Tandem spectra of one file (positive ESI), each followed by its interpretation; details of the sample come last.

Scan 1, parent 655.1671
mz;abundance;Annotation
147.044;2.2;
175.039;21.5;C10H7O3+
207.065;100.0;C11H11O4+
299.053;2.3;
311.055;2.5;
329.065;45.3;C17H13O7+
395.076;2.6;
431.097;2.9;
449.107;3.2;
655.166;2.7;C32H31O15+ (precursor)
What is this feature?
Ion C32H31O15+, likely [M+H]+ of C32H30O15; structure open. Estimated probability 1.00. Retention time: 337 s.
Possible structures for C32H30O15 [M+H]+ (probability): COc1cc(C=CC(=O)OC2C(c3c(O)cc4oc(-c5ccc(O)c(O)c5)cc(=O)c4c3O)OC(CO)C(O)C2O)cc(OC)c1O (in silico), p=16% | COc1cc(C=CC(=O)Oc2cc3oc(-c4ccc(O)c(O)c4)cc(=O)c3c(O)c2C2OC(CO)C(O)C(O)C2O)cc(OC)c1O (in silico), p=5% | none of these, p=79%

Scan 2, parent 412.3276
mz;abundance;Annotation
51.036;3.6;
52.033;3.6;
57.034;7.9;C3H5O+
59.050;100.0;C3H7O+
78.017;4.6;
82.866;5.4;
115.076;7.4;C6H11O2+
117.091;84.2;C6H13O2+
119.968;4.9;
175.132;30.2;C9H19O3+
233.175;10.6;
298.278;5.0;
367.269;16.0;C18H39O7+ (loss of C2H7N)
Best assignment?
Ion C20H46NO7+, likely [M+NH4]+ of C20H42O7; structure open. Likely class: Organooxygen compounds. Estimated probability 0.97. Retention time: 340 s.
Possible structures for C20H42O7 [M+NH4]+ (probability): CCOC(C)COC(C)COC(C)COC(C)COC(C)COC(C)CO, p=24% | CCOCC(C)OCC(C)OCC(C)OCC(C)OCC(C)OCC(C)O, p=20% | none of these, p=56%

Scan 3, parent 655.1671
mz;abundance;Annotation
147.044;2.5;
175.039;19.9;C10H7O3+
207.065;100.0;C11H11O4+
299.055;2.0;
311.055;2.2;
329.065;48.4;C17H13O7+
395.077;2.7;
431.097;3.2;
449.107;3.4;
655.167;2.6;C32H31O15+ (precursor)
Best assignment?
Ion C32H31O15+, likely [M+H]+ of C32H30O15; structure open. Estimated probability 1.00. Retention time: 336 s.
Possible structures for C32H30O15 [M+H]+ (probability): COc1cc(C=CC(=O)OC2C(c3c(O)cc4oc(-c5ccc(O)c(O)c5)cc(=O)c4c3O)OC(CO)C(O)C2O)cc(OC)c1O (in silico), p=16% | COc1cc(C=CC(=O)Oc2cc3oc(-c4ccc(O)c(O)c4)cc(=O)c3c(O)c2C2OC(CO)C(O)C(O)C2O)cc(OC)c1O (in silico), p=5% | none of these, p=79%

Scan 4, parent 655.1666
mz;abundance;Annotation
147.044;2.3;
175.039;20.6;C10H7O3+
207.065;100.0;C11H11O4+
311.055;2.2;
329.065;45.4;C17H13O7+
395.077;2.3;
431.098;3.4;
449.108;3.0;
655.165;2.5;C32H31O15+ (precursor)
Best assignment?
Ion C32H31O15+, likely [M+H]+ of C32H30O15; structure open. Estimated probability 1.00. Retention time: 333 s.
Possible structures for C32H30O15 [M+H]+ (probability): COc1cc(C=CC(=O)OC2C(c3c(O)cc4oc(-c5ccc(O)c(O)c5)cc(=O)c4c3O)OC(CO)C(O)C2O)cc(OC)c1O (in silico), p=16% | COc1cc(C=CC(=O)Oc2cc3oc(-c4ccc(O)c(O)c4)cc(=O)c3c(O)c2C2OC(CO)C(O)C(O)C2O)cc(OC)c1O (in silico), p=5% | none of these, p=79%

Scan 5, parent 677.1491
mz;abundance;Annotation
62.950;5.3;
103.101;5.7;
177.146;7.1;
349.091;19.4;
351.050;6.8;C19H11O7+
677.149;100.0;C32H30NaO15+ (precursor)
What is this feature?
Ion C32H30NaO15+, likely [M+Na]+ of C32H30O15; structure open. This ion alone may not settle the call. Estimated probability 0.93. Retention time: 336 s.

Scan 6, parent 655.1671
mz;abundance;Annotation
147.044;2.2;
175.039;19.8;C10H7O3+
207.065;100.0;C11H11O4+
311.055;2.5;
329.066;45.5;C17H13O7+
395.077;2.2;
431.098;2.5;
449.108;3.3;
655.164;2.6;C32H31O15+ (precursor)
What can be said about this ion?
Ion C32H31O15+, likely [M+H]+ of C32H30O15; structure open. Likely class: Flavonoids. Estimated probability 1.00. Retention time: 335 s.
Possible structures for C32H30O15 [M+H]+ (probability): COc1cc(C=CC(=O)OC2C(c3c(O)cc4oc(-c5ccc(O)c(O)c5)cc(=O)c4c3O)OC(CO)C(O)C2O)cc(OC)c1O (in silico), p=16% | COc1cc(C=CC(=O)Oc2cc3oc(-c4ccc(O)c(O)c4)cc(=O)c3c(O)c2C2OC(CO)C(O)C(O)C2O)cc(OC)c1O (in silico), p=5% | none of these, p=79%

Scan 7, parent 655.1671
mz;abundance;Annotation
147.044;3.0;
175.039;17.8;C10H7O3+
207.065;100.0;C11H11O4+
299.055;2.3;
311.054;2.2;
329.065;46.4;C17H13O7+
353.065;2.4;
395.077;4.4;C21H15O8+
413.086;2.3;
431.095;4.8;
449.109;3.1;
655.164;2.3;C32H31O15+ (precursor)
What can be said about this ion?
Ion C32H31O15+, likely [M+H]+ of C32H30O15; structure open. Estimated probability 1.00. Retention time: 341 s.
Possible structures for C32H30O15 [M+H]+ (probability): COc1cc(C=CC(=O)OC2C(c3c(O)cc4oc(-c5ccc(O)c(O)c5)cc(=O)c4c3O)OC(CO)C(O)C2O)cc(OC)c1O (in silico), p=16% | COc1cc(C=CC(=O)Oc2cc3oc(-c4ccc(O)c(O)c4)cc(=O)c3c(O)c2C2OC(CO)C(O)C(O)C2O)cc(OC)c1O (in silico), p=5% | none of these, p=79%

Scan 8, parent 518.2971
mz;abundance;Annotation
56.910;5.0;
109.102;25.9;C8H13+
119.034;7.0;C4H7O4+
119.086;20.6;C9H11+
121.997;6.8;
123.081;7.1;C8H11O+
135.117;41.2;C10H15+
175.148;24.4;C13H19+
193.159;68.4;C13H21O+
211.169;100.0;C13H23O2+
244.000;6.6;
287.863;6.0;
357.863;5.9;
Which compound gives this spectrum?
Ion C25H44NO10+, likely [M+NH4]+ of C25H40O10; structure open. Estimated probability 0.95. Retention time: 340 s.

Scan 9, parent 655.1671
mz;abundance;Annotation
147.044;2.1;
175.039;19.7;C10H7O3+
207.065;100.0;C11H11O4+
299.055;2.1;
329.065;45.8;C17H13O7+
353.066;2.8;
377.065;2.2;
395.077;5.8;C21H15O8+
413.087;2.4;
431.097;3.7;
449.108;2.8;
655.167;2.8;C32H31O15+ (precursor)
What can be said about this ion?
Ion C32H31O15+, likely [M+H]+ of C32H30O15; structure open. Estimated probability 1.00. Retention time: 340 s.
Possible structures for C32H30O15 [M+H]+ (probability): COc1cc(C=CC(=O)OC2C(c3c(O)cc4oc(-c5ccc(O)c(O)c5)cc(=O)c4c3O)OC(CO)C(O)C2O)cc(OC)c1O (in silico), p=16% | COc1cc(C=CC(=O)Oc2cc3oc(-c4ccc(O)c(O)c4)cc(=O)c3c(O)c2C2OC(CO)C(O)C(O)C2O)cc(OC)c1O (in silico), p=5% | none of these, p=79%

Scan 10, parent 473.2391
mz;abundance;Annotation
62.905;3.0;
69.951;3.2;
83.050;4.2;C5H7O+
95.086;9.3;C7H11+
97.029;5.0;C5H5O2+
101.024;6.1;C4H5O3+
109.101;59.5;C8H13+
119.034;24.8;C4H7O4+
119.086;32.3;C9H11+
121.102;7.6;C9H13+
123.080;5.0;C8H11O+
127.039;4.7;C6H7O3+
133.101;14.0;C10H13+
135.117;100.0;C10H15+
137.096;6.3;C9H13O+
149.132;4.3;C11H17+
175.148;49.3;C13H19+
193.159;98.9;C13H21O+
198.875;4.2;
211.169;81.3;C13H23O2+
Best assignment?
The ion is C23H37O10+. Likely class: Fatty Acyls. Estimated probability 0.99. Retention time: 340 s.

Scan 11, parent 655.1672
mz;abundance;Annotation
175.039;19.7;C10H7O3+
207.065;100.0;C11H11O4+
311.056;2.6;
329.065;47.6;C17H13O7+
353.065;2.0;
395.078;3.4;
431.098;2.5;
449.108;3.1;
655.173;2.3;C32H31O15+ (precursor)
Which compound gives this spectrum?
Ion C32H31O15+, likely [M+H]+ of C32H30O15; structure open. Likely class: Flavonoids. Estimated probability 1.00. Retention time: 338 s.
Possible structures for C32H30O15 [M+H]+ (probability): COc1cc(C=CC(=O)OC2C(c3c(O)cc4oc(-c5ccc(O)c(O)c5)cc(=O)c4c3O)OC(CO)C(O)C2O)cc(OC)c1O (in silico), p=16% | COc1cc(C=CC(=O)Oc2cc3oc(-c4ccc(O)c(O)c4)cc(=O)c3c(O)c2C2OC(CO)C(O)C(O)C2O)cc(OC)c1O (in silico), p=5% | none of these, p=79%

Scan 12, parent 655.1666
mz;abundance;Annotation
147.044;2.4;
175.039;21.2;C10H7O3+
207.065;100.0;C11H11O4+
311.055;2.1;
329.065;45.9;C17H13O7+
353.064;2.1;
395.076;2.4;
431.097;3.4;
449.108;3.1;
655.166;2.4;C32H31O15+ (precursor)
Best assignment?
Ion C32H31O15+, likely [M+H]+ of C32H30O15; structure open. Likely class: Flavonoids. Estimated probability 1.00. Retention time: 332 s.
Possible structures for C32H30O15 [M+H]+ (probability): COc1cc(C=CC(=O)OC2C(c3c(O)cc4oc(-c5ccc(O)c(O)c5)cc(=O)c4c3O)OC(CO)C(O)C2O)cc(OC)c1O (in silico), p=16% | COc1cc(C=CC(=O)Oc2cc3oc(-c4ccc(O)c(O)c4)cc(=O)c3c(O)c2C2OC(CO)C(O)C(O)C2O)cc(OC)c1O (in silico), p=5% | none of these, p=79%

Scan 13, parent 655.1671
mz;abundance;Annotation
147.044;2.3;
175.039;19.5;C10H7O3+
207.065;100.0;C11H11O4+
329.065;46.9;C17H13O7+
353.066;2.9;
395.076;4.2;C21H15O8+
413.087;2.5;
431.096;3.3;
449.108;3.6;
655.163;2.2;C32H31O15+ (precursor)
What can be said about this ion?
Ion C32H31O15+, likely [M+H]+ of C32H30O15; structure open. Estimated probability 1.00. Retention time: 339 s.
Possible structures for C32H30O15 [M+H]+ (probability): COc1cc(C=CC(=O)OC2C(c3c(O)cc4oc(-c5ccc(O)c(O)c5)cc(=O)c4c3O)OC(CO)C(O)C2O)cc(OC)c1O (in silico), p=16% | COc1cc(C=CC(=O)Oc2cc3oc(-c4ccc(O)c(O)c4)cc(=O)c3c(O)c2C2OC(CO)C(O)C(O)C2O)cc(OC)c1O (in silico), p=5% | none of these, p=79%

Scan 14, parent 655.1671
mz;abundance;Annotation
147.044;2.4;
175.039;21.6;C10H7O3+
207.065;100.0;C11H11O4+
299.057;3.3;
329.066;47.2;C17H13O7+
353.065;2.4;
395.076;4.7;C21H15O8+
431.098;3.9;
449.108;2.5;
What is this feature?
Ion C32H31O15+, likely [M+H]+ of C32H30O15; structure open. Estimated probability 1.00. Retention time: 339 s.
Possible structures for C32H30O15 [M+H]+ (probability): COc1cc(C=CC(=O)OC2C(c3c(O)cc4oc(-c5ccc(O)c(O)c5)cc(=O)c4c3O)OC(CO)C(O)C2O)cc(OC)c1O (in silico), p=16% | COc1cc(C=CC(=O)Oc2cc3oc(-c4ccc(O)c(O)c4)cc(=O)c3c(O)c2C2OC(CO)C(O)C(O)C2O)cc(OC)c1O (in silico), p=5% | none of these, p=79%

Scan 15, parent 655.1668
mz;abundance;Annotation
147.044;2.2;
175.039;19.3;C10H7O3+
207.065;100.0;C11H11O4+
329.065;45.8;C17H13O7+
395.076;2.3;
431.097;3.5;
449.108;2.9;
655.166;2.9;C32H31O15+ (precursor)
What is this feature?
Ion C32H31O15+, likely [M+H]+ of C32H30O15; structure open. Estimated probability 1.00. Retention time: 334 s.
Possible structures for C32H30O15 [M+H]+ (probability): COc1cc(C=CC(=O)OC2C(c3c(O)cc4oc(-c5ccc(O)c(O)c5)cc(=O)c4c3O)OC(CO)C(O)C2O)cc(OC)c1O (in silico), p=16% | COc1cc(C=CC(=O)Oc2cc3oc(-c4ccc(O)c(O)c4)cc(=O)c3c(O)c2C2OC(CO)C(O)C(O)C2O)cc(OC)c1O (in silico), p=5% | none of these, p=79%

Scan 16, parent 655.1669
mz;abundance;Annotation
175.039;22.1;C10H7O3+
207.065;100.0;C11H11O4+
311.054;2.4;
329.065;45.9;C17H13O7+
395.076;2.1;
431.097;3.1;
449.108;3.4;
655.163;2.7;C32H31O15+ (precursor)
Best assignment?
Ion C32H31O15+, likely [M+H]+ of C32H30O15; structure open. Estimated probability 1.00. Retention time: 335 s.
Possible structures for C32H30O15 [M+H]+ (probability): COc1cc(C=CC(=O)OC2C(c3c(O)cc4oc(-c5ccc(O)c(O)c5)cc(=O)c4c3O)OC(CO)C(O)C2O)cc(OC)c1O (in silico), p=16% | COc1cc(C=CC(=O)Oc2cc3oc(-c4ccc(O)c(O)c4)cc(=O)c3c(O)c2C2OC(CO)C(O)C(O)C2O)cc(OC)c1O (in silico), p=5% | none of these, p=79%

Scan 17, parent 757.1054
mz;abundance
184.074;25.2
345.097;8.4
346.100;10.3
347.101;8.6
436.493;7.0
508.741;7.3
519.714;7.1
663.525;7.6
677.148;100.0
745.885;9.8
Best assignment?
Unknown. Retention time: 333 s.

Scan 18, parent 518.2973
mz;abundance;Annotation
82.880;5.9;
90.994;3.8;
95.086;4.2;C7H11+
109.102;30.7;C8H13+
119.034;8.3;C4H7O4+
119.086;31.3;C9H11+
127.039;6.5;C6H7O3+
135.117;49.7;C10H15+
137.097;4.3;C9H13O+
175.148;38.7;C13H19+
193.159;81.8;C13H21O+
211.169;100.0;C13H23O2+
355.352;3.6;
416.361;4.1;
425.896;4.8;
Identity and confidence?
Ion C25H44NO10+, likely [M+NH4]+ of C25H40O10; structure open. Estimated probability 0.96. Retention time: 338 s.

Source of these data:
Organism: Maranta leuconeura
Instrument: Orbitrap Fusion
Setting: botanical garden, adult live plants
Material: leaf
Study: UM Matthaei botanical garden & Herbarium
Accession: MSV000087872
